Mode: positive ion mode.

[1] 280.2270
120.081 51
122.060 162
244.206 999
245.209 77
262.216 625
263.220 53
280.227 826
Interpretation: Ion formula C17H30NO2+; adduct and structure open. Estimated probability 0.99. It comes off at 272 s.
Assigned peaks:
  280.227: precursor
  262.216: C17H28NO+ (H2O lost)
  244.206: C17H26N+ (2 H2O lost)
  122.060: C7H8NO+ (C10H22O lost)
  120.081: C8H10N+ (C9H20O2 lost)

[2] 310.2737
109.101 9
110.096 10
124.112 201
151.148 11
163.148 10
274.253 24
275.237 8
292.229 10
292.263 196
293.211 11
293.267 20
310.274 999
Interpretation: Ion formula C19H36NO2+; adduct and structure open. Estimated probability 1.00. It comes off at 257 s.
Assigned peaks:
  310.274: precursor
  292.263: C19H34NO+ (H2O lost)
  275.237: C19H31O+ (H2O + NH3 lost)
  274.253: C19H32N+ (2 H2O lost)
  163.148: C12H19+ (C7H17NO2 lost)
  151.148: C11H19+ (C8H17NO2 lost)
  124.112: C8H14N+ (C11H22O2 lost)
  110.096: C7H12N+
  109.101: C8H13+

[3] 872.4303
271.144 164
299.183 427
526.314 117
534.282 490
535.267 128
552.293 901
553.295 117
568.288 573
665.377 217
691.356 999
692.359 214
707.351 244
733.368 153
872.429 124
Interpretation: Not annotated. It comes off at 271 s.

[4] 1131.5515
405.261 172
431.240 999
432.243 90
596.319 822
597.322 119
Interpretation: Unknown. It comes off at 255 s.

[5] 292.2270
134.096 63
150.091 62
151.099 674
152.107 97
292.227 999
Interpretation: Ion formula C18H30NO2+; adduct and structure open. Estimated probability 0.96. It comes off at 285 s.
Assigned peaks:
  292.227: precursor
  152.107: C9H14NO+ (C9H16O lost)
  151.099: C9H13NO+•
  150.091: C9H12NO+ (C9H18O lost)
  134.096: C9H12N+ (C9H18O2 lost)

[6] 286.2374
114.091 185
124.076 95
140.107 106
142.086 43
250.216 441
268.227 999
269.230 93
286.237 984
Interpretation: Likely formula C16H31NO3 ([M+H]+, ion C16H32NO3+). Estimated probability 0.92. It comes off at 284 s.
Chance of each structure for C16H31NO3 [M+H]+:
  CC1NC(CCCCCCCCCC(=O)O)CCC1O (in silico) 0.14
  none of these 0.86
Assigned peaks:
  286.237: precursor
  268.227: C16H30NO2+ (H2O lost)
  250.216: C16H28NO+ (2 H2O lost)
  142.086: C7H12NO2+ (C9H20O lost)
  140.107: C8H14NO+ (C8H18O2 lost)
  124.076: C7H10NO+ (C9H22O2 lost)
  114.091: C6H12NO+ (C10H20O2 lost)

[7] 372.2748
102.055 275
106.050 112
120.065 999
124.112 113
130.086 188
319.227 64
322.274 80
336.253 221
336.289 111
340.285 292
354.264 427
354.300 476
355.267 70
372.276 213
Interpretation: Likely formula C20H37NO5 ([M+H]+, ion C20H38NO5+). Estimated probability 0.98. It comes off at 268 s.
Assigned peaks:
  372.276: precursor
  354.264: C20H36NO4+ (H2O lost)
  336.253: C20H34NO3+ (2 H2O lost)
  319.227: C20H31O3+ (2 H2O + NH3 lost)
  130.086: C6H12NO2+
  124.112: C8H14N+
  120.065: C4H10NO3+
  106.050: C3H8NO3+
  102.055: C4H8NO2+

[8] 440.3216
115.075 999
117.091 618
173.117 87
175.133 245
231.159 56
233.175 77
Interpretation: Likely formula C21H42O8 ([M+NH4]+, ion C21H46NO8+). Estimated probability 0.96. It comes off at 282 s.
Chance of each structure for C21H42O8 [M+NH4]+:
  CC(O)COC(C)COC(C)COC(C)COC(C)COC(C)COCC1CO1 (in silico) 0.13
  none of these 0.87
Assigned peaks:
  233.175: C12H25O4+
  231.159: C12H23O4+
  175.133: C9H19O3+
  173.117: C9H17O3+
  117.091: C6H13O2+
  115.075: C6H11O2+

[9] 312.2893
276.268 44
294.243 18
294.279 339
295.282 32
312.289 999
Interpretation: Likely formula C19H37NO2 ([M+H]+, ion C19H38NO2+). Estimated probability 0.81. It comes off at 263 s.
Assigned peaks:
  312.289: precursor
  294.279: C19H36NO+ (H2O lost)
  276.268: C19H34N+ (2 H2O lost)

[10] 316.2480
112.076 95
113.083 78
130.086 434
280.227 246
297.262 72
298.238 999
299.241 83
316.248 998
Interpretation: Ion formula C17H34NO4+; adduct and structure open. Estimated probability 1.00. It comes off at 279 s.
Assigned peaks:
  316.248: precursor
  298.238: C17H32NO3+ (H2O lost)
  280.227: C17H30NO2+ (2 H2O lost)
  130.086: C6H12NO2+ (C11H22O2 lost)
  112.076: C6H10NO+

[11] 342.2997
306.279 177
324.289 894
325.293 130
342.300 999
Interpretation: Likely formula C20H39NO3 ([M+H]+, ion C20H40NO3+). Estimated probability 0.94. It comes off at 267 s.
Assigned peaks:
  342.300: precursor
  324.289: C20H38NO2+ (H2O lost)
  306.279: C20H36NO+ (2 H2O lost)

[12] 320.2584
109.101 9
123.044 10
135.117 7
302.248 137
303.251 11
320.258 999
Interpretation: Likely formula C20H33NO2 ([M+H]+, ion C20H34NO2+). Estimated probability 0.73. It comes off at 279 s.
Assigned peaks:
  320.258: precursor
  302.248: C20H32NO+ (H2O lost)
  135.117: C10H15+ (C10H19NO2 lost)
  123.044: C7H7O2+ (C13H27N lost)
  109.101: C8H13+

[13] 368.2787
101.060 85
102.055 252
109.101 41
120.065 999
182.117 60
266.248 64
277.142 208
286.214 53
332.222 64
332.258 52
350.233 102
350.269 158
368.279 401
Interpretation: Ion formula C21H38NO4+; adduct and structure open. Class: Carboxylic acids and derivatives. Estimated probability 0.99. It comes off at 274 s.
Assigned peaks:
  368.279: precursor
  350.269: C21H36NO3+ (H2O lost)
  332.258: C21H34NO2+ (2 H2O lost)
  266.248: C17H32NO+ (C4H6O3 lost)
  182.117: C10H16NO2+ (C11H22O2 lost)
  120.065: C4H10NO3+
  109.101: C8H13+
  102.055: C4H8NO2+
  101.060: C5H9O2+

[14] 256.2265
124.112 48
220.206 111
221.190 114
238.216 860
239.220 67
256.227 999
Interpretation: Ion formula C15H30NO2+; adduct and structure open. Estimated probability 0.97. It comes off at 259 s.
Assigned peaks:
  256.227: precursor
  238.216: C15H28NO+ (H2O lost)
  221.190: C15H25O+ (H2O + NH3 lost)
  220.206: C15H26N+ (2 H2O lost)
  124.112: C8H14N+ (C7H16O2 lost)

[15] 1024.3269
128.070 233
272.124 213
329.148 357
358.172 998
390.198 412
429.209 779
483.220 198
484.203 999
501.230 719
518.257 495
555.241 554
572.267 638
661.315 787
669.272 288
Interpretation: Not annotated. It comes off at 277 s.

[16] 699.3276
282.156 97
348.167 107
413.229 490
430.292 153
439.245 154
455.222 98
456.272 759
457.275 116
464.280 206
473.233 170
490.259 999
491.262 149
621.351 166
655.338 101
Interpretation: Not annotated. It comes off at 261 s.

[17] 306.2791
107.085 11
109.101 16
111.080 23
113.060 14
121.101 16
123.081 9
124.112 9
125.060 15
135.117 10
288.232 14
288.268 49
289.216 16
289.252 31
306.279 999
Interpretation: Ion formula C20H36NO+; adduct and structure open. Estimated probability 0.98. It comes off at 286 s.
Assigned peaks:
  306.279: precursor
  289.252: C20H33O+ (NH3 lost)
  288.268: C20H34N+ (H2O lost)
  135.117: C10H15+ (C10H21NO lost)
  124.112: C8H14N+ (C12H22O lost)
  123.081: C8H11O+ (C12H25N lost)
  121.101: C9H13+ (C11H23NO lost)
  111.080: C7H11O+ (C13H25N lost)
  109.101: C8H13+ (C12H23NO lost)
  107.085: C8H11+ (C12H25NO lost)

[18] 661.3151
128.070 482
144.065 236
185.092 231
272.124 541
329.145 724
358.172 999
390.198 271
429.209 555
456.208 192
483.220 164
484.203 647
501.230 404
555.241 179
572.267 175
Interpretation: Likely formula C26H44N8O12 ([M+H]+, ion C26H45N8O12+). Class: Carboxylic acids and derivatives. Estimated probability 0.95. It comes off at 283 s.
Assigned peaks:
  572.267: C23H38N7O10+ (C3H7NO2 lost)
  555.241: C23H35N6O10+ (C3H10N2O2 lost)
  501.230: C20H33N6O9+ (C6H12N2O3 lost)
  484.203: C20H30N5O9+ (C6H15N3O3 lost)
  272.124: C11H18N3O5+
  185.092: C8H13N2O3+
  144.065: C6H10NO3+
  128.070: C6H10NO2+

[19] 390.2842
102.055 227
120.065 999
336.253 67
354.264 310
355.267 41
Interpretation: Best ion formula, uncertain: C20H40NO6+. Estimated probability 0.61. It comes off at 266 s.
Chance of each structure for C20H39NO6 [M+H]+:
  CC(O)C(NC(=O)CCCCCCCC(O)CCCCCCCO)C(=O)O (in silico) 0.08
  CC(O)C(NC(=O)CCCCCCCCC(O)CCCCCCO)C(=O)O (in silico) 0.04
  CC(O)C(NC(=O)CC(O)CCCCCCCCCCCCCO)C(=O)O (in silico) 0.03
  none of these 0.85
Assigned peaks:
  354.264: C20H36NO4+ (2 H2O lost)
  336.253: C20H34NO3+ (3 H2O lost)
  120.065: C4H10NO3+
  102.055: C4H8NO2+

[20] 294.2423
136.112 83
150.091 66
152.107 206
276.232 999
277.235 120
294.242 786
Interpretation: Ion formula C18H32NO2+; adduct and structure open. Estimated probability 1.00. It comes off at 276 s.
Assigned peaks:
  294.242: precursor
  276.232: C18H30NO+ (H2O lost)
  152.107: C9H14NO+ (C9H18O lost)
  150.091: C9H12NO+ (C9H20O lost)
  136.112: C9H14N+ (C9H18O2 lost)

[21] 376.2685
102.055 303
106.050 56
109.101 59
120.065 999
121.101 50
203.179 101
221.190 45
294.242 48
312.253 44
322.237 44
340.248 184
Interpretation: Likely formula C19H37NO6 ([M+H]+, ion C19H38NO6+). Estimated probability 0.93. It comes off at 288 s.
Assigned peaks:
  340.248: C19H34NO4+ (2 H2O lost)
  322.237: C19H32NO3+ (3 H2O lost)
  312.253: C18H34NO3+ (CH2O2 + H2O lost)
  294.242: C18H32NO2+ (CH6O4 lost)
  203.179: C15H23+ (C4H15NO6 lost)
  121.101: C9H13+
  120.065: C4H10NO3+
  109.101: C8H13+
  106.050: C3H8NO3+
  102.055: C4H8NO2+

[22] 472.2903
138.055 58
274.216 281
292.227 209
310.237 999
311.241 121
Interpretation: Likely formula C24H41NO8 ([M+H]+, ion C24H42NO8+). Estimated probability 0.99. It comes off at 263 s.
Assigned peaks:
  310.237: C18H32NO3+ (C6H10O5 lost)
  292.227: C18H30NO2+ (C6H12O6 lost)
  274.216: C18H28NO+ (C6H14O7 lost)
  138.055: C7H8NO2+

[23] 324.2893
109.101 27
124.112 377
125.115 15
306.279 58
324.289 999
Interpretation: Ion formula C20H38NO2+; adduct and structure open. Estimated probability 1.00. It comes off at 263 s.
Assigned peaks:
  324.289: precursor
  306.279: C20H36NO+ (H2O lost)
  124.112: C8H14N+
  109.101: C8H13+

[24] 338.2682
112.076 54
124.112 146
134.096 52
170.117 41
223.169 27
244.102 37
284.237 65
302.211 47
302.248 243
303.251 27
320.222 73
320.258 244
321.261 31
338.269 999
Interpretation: Likely formula C20H35NO3 ([M+H]+, ion C20H36NO3+). Estimated probability 0.86. It comes off at 255 s.
Assigned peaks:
  338.269: precursor
  320.258: C20H34NO2+ (H2O lost)
  302.248: C20H32NO+ (2 H2O lost)
  284.237: C20H30N+ (3 H2O lost)
  223.169: C14H23O2+ (C6H13NO lost)
  170.117: C9H16NO2+ (C11H20O lost)
  134.096: C9H12N+
  124.112: C8H14N+
  112.076: C6H10NO+

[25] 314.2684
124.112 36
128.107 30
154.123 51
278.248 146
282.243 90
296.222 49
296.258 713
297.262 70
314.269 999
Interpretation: Ion formula C18H36NO3+; adduct and structure open. Estimated probability 1.00. It comes off at 287 s.
Assigned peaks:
  314.269: precursor
  296.258: C18H34NO2+ (H2O lost)
  282.243: C17H32NO2+ (CH4O lost)
  278.248: C18H32NO+ (2 H2O lost)
  154.123: C9H16NO+ (C9H20O2 lost)
  128.107: C7H14NO+ (C11H22O2 lost)
  124.112: C8H14N+ (C10H22O3 lost)

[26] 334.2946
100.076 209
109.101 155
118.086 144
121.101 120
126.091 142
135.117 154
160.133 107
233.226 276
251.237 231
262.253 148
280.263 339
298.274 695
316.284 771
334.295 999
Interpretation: Likely formula C18H39NO4 ([M+H]+, ion C18H40NO4+). Estimated probability 0.90. It comes off at 280 s.
Assigned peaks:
  334.295: precursor
  316.284: C18H38NO3+ (H2O lost)
  298.274: C18H36NO2+ (2 H2O lost)
  280.263: C18H34NO+ (3 H2O lost)
  262.253: C18H32N+ (H8O4 lost)
  251.237: C17H31O+ (CH9NO3 lost)
  233.226: C17H29+ (CH11NO4 lost)
  160.133: C8H18NO2+ (C10H22O2 lost)
  135.117: C10H15+ (C8H25NO4 lost)
  126.091: C7H12NO+
  121.101: C9H13+
  118.086: C5H12NO2+
  109.101: C8H13+
  100.076: C5H10NO+

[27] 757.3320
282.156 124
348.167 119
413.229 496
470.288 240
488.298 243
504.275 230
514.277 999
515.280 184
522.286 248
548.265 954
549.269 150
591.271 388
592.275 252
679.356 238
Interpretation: Precursor ion composition C34H53N4O13S+; no structure assigned. It comes off at 264 s.
Assigned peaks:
  679.356: C33H51N4O11+ (CH2O2S lost)
  348.167: C15H26NO8+
  282.156: C11H24NO7+

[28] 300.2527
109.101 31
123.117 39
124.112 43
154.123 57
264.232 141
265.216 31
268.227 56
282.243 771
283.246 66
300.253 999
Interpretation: Likely formula C17H33NO3 ([M+H]+, ion C17H34NO3+). Estimated probability 0.81. It comes off at 254 s.
Assigned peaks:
  300.253: precursor
  282.243: C17H32NO2+ (H2O lost)
  268.227: C16H30NO2+ (CH4O lost)
  265.216: C17H29O2+ (H2O + NH3 lost)
  264.232: C17H30NO+ (2 H2O lost)
  154.123: C9H16NO+ (C8H18O2 lost)
  124.112: C8H14N+ (C9H20O3 lost)
  123.117: C9H15+ (C8H19NO3 lost)
  109.101: C8H13+ (C9H21NO3 lost)

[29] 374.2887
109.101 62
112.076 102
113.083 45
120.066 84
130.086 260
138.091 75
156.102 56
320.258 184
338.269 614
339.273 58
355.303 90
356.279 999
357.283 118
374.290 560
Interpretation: Likely formula C20H39NO5 ([M+H]+, ion C20H40NO5+). Estimated probability 0.96. It comes off at 260 s.
Assigned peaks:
  374.290: precursor
  356.279: C20H38NO4+ (H2O lost)
  338.269: C20H36NO3+ (2 H2O lost)
  320.258: C20H34NO2+ (3 H2O lost)
  156.102: C8H14NO2+
  138.091: C8H12NO+
  130.086: C6H12NO2+
  120.066: C4H10NO3+
  112.076: C6H10NO+
  109.101: C8H13+

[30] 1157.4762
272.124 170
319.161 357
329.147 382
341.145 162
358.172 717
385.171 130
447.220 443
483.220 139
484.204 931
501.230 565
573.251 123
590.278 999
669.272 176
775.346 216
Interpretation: Unassigned. It comes off at 282 s.

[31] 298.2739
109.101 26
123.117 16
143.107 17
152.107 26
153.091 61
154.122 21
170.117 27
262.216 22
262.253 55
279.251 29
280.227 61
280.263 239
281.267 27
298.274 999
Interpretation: Likely formula C18H35NO2 ([M+H]+, ion C18H36NO2+). Estimated probability 0.92. It comes off at 274 s.
Chance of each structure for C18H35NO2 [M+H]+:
  Cassine, CC(=O)CCCCCCCCCCC1CCC(O)C(C)N1 0.07
  Lepadin D, CCCC(O)CCCCC1CCCC2NC(C)C(O)CC12 0.04
  8-(3-octylaziridin-2-yl)octanoic acid, CCCCCCCCC1NC1CCCCCCCC(=O)O 0.04
  18-aminooctadec-2-enoic acid, NCCCCCCCCCCCCCCCC=CC(=O)O 0.04
  none of these 0.81
Assigned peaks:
  298.274: precursor
  280.263: C18H34NO+ (H2O lost)
  262.253: C18H32N+ (2 H2O lost)
  170.117: C9H16NO2+ (C9H20 lost)
  154.122: C9H16NO+ (C9H20O lost)
  153.091: C9H13O2+ (C9H23N lost)
  152.107: C9H14NO+ (C9H22O lost)
  143.107: C8H15O2+ (C10H21N lost)
  123.117: C9H15+ (C9H21NO2 lost)
  109.101: C8H13+ (C10H23NO2 lost)

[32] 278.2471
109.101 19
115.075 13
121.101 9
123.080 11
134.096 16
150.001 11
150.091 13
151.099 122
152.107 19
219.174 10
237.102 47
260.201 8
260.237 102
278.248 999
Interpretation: Ion formula C18H32NO+; adduct and structure open. Estimated probability 0.93. It comes off at 254 s.
Assigned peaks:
  278.248: precursor
  260.237: C18H30N+ (H2O lost)
  219.174: C15H23O+ (C3H9N lost)
  152.107: C9H14NO+ (C9H18 lost)
  151.099: C9H13NO+•
  150.091: C9H12NO+ (C9H20 lost)
  134.096: C9H12N+ (C9H20O lost)
  123.080: C8H11O+ (C10H21N lost)
  121.101: C9H13+ (C9H19NO lost)
  109.101: C8H13+ (C10H19NO lost)

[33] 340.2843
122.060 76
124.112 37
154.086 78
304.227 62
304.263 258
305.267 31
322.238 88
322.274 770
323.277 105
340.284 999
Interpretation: Ion formula C20H38NO3+; adduct and structure open. Estimated probability 1.00. It comes off at 261 s.
Assigned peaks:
  340.284: precursor
  322.274: C20H36NO2+ (H2O lost)
  304.263: C20H34NO+ (2 H2O lost)
  154.086: C8H12NO2+ (C12H26O lost)
  124.112: C8H14N+
  122.060: C7H8NO+

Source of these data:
Source: Streptomyces sp.
MS platform: Q Exactive
Study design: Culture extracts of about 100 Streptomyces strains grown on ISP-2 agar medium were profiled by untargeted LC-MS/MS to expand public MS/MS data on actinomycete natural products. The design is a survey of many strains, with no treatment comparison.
Run details: method: C18 reversed phase, positive mode DDA, Q Exactive; material: culture extract; medium: ISP-2 agar; time: 14 days; extract: methanol
Project: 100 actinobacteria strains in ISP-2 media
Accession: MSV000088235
